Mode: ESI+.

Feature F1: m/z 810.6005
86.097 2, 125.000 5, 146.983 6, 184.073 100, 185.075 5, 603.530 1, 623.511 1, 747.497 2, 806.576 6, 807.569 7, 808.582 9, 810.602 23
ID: C46H85NO8P+; most likely C46H84NO8P as [M+H]+. No structure assigned. Class: Glycerophospholipids. Estimated probability 0.93. tR 14.1 min.
Annotated peaks: m/z 125.000 C2H6O4P+ | m/z 146.983 C4H4O4P+ | m/z 810.602 precursor

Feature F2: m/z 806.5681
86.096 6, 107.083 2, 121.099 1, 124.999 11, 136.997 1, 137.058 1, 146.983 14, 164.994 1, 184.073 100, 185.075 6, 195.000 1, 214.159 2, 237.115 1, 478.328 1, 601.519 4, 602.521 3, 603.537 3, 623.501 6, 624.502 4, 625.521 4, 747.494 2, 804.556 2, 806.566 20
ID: C46H81NO8P+; most likely C46H80NO8P as [M+H]+. No structure assigned. Estimated probability 0.90. tR 14.2 min.
Annotated peaks: m/z 86.096 C5H12N+ | m/z 124.999 C2H6O4P+ | m/z 601.519 C39H69O4+ | m/z 806.566 precursor

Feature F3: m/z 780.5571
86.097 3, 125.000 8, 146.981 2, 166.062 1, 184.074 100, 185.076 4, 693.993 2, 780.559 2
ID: PC 36:5, C44H78NO8P, [M+H]+; phosphatidylcholine by its class-specific fragments. tR 14.1 min.
Annotated peaks: m/z 125.000 C2H6O4P+ | m/z 780.559 precursor

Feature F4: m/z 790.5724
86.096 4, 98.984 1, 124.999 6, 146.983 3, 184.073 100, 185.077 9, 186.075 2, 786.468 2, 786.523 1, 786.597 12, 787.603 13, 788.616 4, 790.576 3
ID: Composition C44H82NNaO7P+; not identified further. Another ion of the same compound would help confirm this. Estimated probability 0.98. tR 14.5 min.

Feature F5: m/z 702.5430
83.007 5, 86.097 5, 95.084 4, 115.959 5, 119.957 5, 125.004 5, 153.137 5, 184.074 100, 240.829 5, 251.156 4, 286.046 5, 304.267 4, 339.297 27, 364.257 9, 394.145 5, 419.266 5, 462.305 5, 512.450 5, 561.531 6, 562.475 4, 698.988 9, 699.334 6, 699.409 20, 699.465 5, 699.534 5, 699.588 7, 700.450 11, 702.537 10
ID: Composition C39H77NO7P+; not identified further. Class: Glycerophospholipids. Estimated probability 0.92. tR 13.2 min.
Annotated peaks: m/z 86.097 C5H12N+ | m/z 702.537 precursor

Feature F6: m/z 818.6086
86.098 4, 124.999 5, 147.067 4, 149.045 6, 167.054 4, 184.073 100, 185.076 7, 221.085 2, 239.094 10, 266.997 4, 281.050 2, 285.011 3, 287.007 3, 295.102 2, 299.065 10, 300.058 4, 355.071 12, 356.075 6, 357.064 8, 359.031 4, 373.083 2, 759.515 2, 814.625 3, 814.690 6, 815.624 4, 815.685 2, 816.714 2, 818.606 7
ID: Lipid: PC O-40:7 (C48H84NO7P, [M+H]+). tR 13.5 min.
Annotated peaks: m/z 124.999 C2H6O4P+ | m/z 239.094 C15H13NO2+• | m/z 818.606 precursor

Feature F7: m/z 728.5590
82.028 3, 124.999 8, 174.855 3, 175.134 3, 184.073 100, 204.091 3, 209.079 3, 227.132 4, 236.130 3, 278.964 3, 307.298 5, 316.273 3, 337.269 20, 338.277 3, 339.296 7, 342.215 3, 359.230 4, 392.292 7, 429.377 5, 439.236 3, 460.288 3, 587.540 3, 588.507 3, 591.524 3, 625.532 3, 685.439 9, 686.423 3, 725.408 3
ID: Tentative composition C41H79NO7P+. Estimated probability 0.75. tR 13.8 min.
Annotated peaks: m/z 124.999 C2H6O4P+ | m/z 307.298 C21H39O+ | m/z 392.292 C20H43NO4P+

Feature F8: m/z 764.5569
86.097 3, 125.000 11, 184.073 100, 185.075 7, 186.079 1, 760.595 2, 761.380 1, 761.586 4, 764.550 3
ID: Composition C42H80NNaO7P+; not identified further. Another ion of the same compound would help confirm this. Estimated probability 0.98. tR 14.3 min.

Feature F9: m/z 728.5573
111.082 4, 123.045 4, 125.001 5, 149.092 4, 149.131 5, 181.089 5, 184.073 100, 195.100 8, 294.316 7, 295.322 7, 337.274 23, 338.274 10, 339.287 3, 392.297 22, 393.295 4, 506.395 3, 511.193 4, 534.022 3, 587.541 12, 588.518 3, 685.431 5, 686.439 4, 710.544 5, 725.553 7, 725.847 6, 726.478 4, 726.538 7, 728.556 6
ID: Tentative composition C41H79NO7P+. Estimated probability 0.75. tR 14.4 min.
Annotated peaks: m/z 294.316 C20H40N+ | m/z 337.274 C21H37O3+ | m/z 392.297 C27H38NO+ | m/z 587.541 C39H71O3+ loss of C2H8NO4P | m/z 728.556 precursor

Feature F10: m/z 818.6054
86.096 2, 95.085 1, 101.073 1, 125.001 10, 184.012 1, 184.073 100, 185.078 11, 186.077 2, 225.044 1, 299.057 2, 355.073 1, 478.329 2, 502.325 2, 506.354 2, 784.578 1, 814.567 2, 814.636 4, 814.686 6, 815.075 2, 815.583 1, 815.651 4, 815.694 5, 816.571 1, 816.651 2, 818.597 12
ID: Lipid: PC O-40:7 (C48H84NO7P, [M+H]+). tR 13.1 min.
Annotated peaks: m/z 125.001 C2H6O4P+ | m/z 818.597 precursor

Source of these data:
Instrument: maXis 4G
Run type: blank
Data set: Nobel twin study blood plasma
Tags: blood, serum, twins, NAFLD, Cirrhosis
Repository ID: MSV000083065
